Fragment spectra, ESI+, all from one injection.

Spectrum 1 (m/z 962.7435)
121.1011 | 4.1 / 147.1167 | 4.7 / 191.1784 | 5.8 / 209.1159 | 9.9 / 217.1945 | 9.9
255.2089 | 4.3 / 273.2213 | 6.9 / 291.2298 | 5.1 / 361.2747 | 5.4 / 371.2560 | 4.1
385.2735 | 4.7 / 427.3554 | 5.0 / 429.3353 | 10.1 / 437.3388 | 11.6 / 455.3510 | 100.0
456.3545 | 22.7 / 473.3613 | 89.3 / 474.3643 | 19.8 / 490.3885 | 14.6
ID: Unassigned. tR 664 s.

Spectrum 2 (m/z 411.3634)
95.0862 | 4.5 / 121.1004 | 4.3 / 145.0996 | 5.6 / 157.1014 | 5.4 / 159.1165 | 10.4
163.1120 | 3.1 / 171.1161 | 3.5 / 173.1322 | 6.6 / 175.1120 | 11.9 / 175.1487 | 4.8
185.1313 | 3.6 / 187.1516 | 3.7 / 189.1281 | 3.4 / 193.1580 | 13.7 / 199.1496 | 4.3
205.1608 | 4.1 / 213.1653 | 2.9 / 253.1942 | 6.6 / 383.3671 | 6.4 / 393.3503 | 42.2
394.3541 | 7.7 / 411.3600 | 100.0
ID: Composition C29H47O+; not identified further. Class: Steroids and steroid derivatives. tR 665 s.
Fragment ions: 411.3600: C29H47O+ (precursor) | 393.3503: C29H45+ (H2O lost) | 383.3671: C28H47+ (CO lost) | 253.1942: C19H25+ | 193.1580: C13H21O+ | 189.1281: C13H17O+ | 175.1120: C12H15O+ | 173.1322: C13H17+ | 171.1161: C13H15+ | 163.1120: C11H15O+ | 159.1165: C12H15+ | 157.1014: C12H13+ | 95.0862: C7H11+

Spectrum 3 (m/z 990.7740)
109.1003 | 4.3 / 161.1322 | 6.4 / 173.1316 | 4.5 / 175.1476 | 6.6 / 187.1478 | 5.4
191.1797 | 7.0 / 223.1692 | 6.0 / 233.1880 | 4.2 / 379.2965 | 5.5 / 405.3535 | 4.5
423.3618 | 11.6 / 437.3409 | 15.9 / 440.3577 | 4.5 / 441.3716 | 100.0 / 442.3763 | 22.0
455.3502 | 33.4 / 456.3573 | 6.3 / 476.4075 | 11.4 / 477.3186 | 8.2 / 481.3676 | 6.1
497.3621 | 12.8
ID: Not annotated. tR 700 s.

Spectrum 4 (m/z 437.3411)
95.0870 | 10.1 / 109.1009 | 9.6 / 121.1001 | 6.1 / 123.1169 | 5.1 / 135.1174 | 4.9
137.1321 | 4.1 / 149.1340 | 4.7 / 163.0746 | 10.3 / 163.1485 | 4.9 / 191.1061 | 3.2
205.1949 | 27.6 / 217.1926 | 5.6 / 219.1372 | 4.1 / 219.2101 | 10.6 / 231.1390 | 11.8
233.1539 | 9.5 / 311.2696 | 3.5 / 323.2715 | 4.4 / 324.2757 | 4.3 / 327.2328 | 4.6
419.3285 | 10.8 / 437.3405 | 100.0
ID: Composition C30H45O2+; not identified further. tR 719 s.
Fragment ions: 437.3405: C30H45O2+ (precursor) | 419.3285: C30H43O+ (H2O lost) | 327.2328: C22H31O2+ | 323.2715: C24H35+ | 233.1539: C15H21O2+ | 231.1390: C15H19O2+ | 219.2101: C16H27+ | 219.1372: C14H19O2+ | 205.1949: C15H25+ | 191.1061: C12H15O2+ | 163.0746: C10H11O2+ | 137.1321: C10H17+ | 109.1009: C8H13+

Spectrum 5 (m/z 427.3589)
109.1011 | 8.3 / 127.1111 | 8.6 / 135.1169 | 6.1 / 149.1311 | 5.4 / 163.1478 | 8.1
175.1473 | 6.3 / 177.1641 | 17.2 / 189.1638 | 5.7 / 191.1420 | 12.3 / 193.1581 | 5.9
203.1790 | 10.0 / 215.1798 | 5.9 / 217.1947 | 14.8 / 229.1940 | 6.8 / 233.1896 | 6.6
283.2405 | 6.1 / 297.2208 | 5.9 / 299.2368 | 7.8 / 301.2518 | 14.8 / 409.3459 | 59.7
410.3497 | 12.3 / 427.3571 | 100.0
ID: Composition C29H47O2+; not identified further. tR 733 s.
Fragment ions: 427.3571: C29H47O2+ (precursor) | 409.3459: C29H45O+ (H2O lost) | 301.2518: C21H33O+ | 299.2368: C21H31O+ | 297.2208: C21H29O+ | 283.2405: C21H31+ | 233.1896: C16H25O+ | 229.1940: C17H25+ | 217.1947: C16H25+ | 215.1798: C16H23+ | 203.1790: C15H23+ | 193.1581: C13H21O+ | 191.1420: C13H19O+ | 189.1638: C14H21+ | 177.1641: C13H21+ | 127.1111: C8H15O+ | 109.1011: C8H13+

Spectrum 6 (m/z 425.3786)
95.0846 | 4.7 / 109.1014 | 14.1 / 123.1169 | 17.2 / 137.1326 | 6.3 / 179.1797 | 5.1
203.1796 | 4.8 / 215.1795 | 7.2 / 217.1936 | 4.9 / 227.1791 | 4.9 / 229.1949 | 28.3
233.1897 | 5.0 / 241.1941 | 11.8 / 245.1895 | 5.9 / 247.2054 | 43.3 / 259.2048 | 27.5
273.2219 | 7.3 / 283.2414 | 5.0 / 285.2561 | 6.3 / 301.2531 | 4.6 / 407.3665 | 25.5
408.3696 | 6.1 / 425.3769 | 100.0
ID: Composition C30H49O+; not identified further. tR 745 s.
Fragment ions: 425.3769: C30H49O+ (precursor) | 407.3665: C30H47+ (H2O lost) | 301.2531: C21H33O+ | 285.2561: C21H33+ | 283.2414: C21H31+ | 273.2219: C19H29O+ | 259.2048: C18H27O+ | 247.2054: C17H27O+ | 245.1895: C17H25O+ | 241.1941: C18H25+ | 233.1897: C16H25O+ | 229.1949: C17H25+ | 227.1791: C17H23+ | 215.1795: C16H23+ | 203.1796: C15H23+ | 179.1797: C13H23+ | 137.1326: C10H17+ | 109.1014: C8H13+ | 95.0846: C7H11+

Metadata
Source given for the study: eudicotyledons
MS platform: Maxis II q-TOF
Preparation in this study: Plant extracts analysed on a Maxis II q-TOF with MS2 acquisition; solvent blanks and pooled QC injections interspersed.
Project: Various plant parts
MassIVE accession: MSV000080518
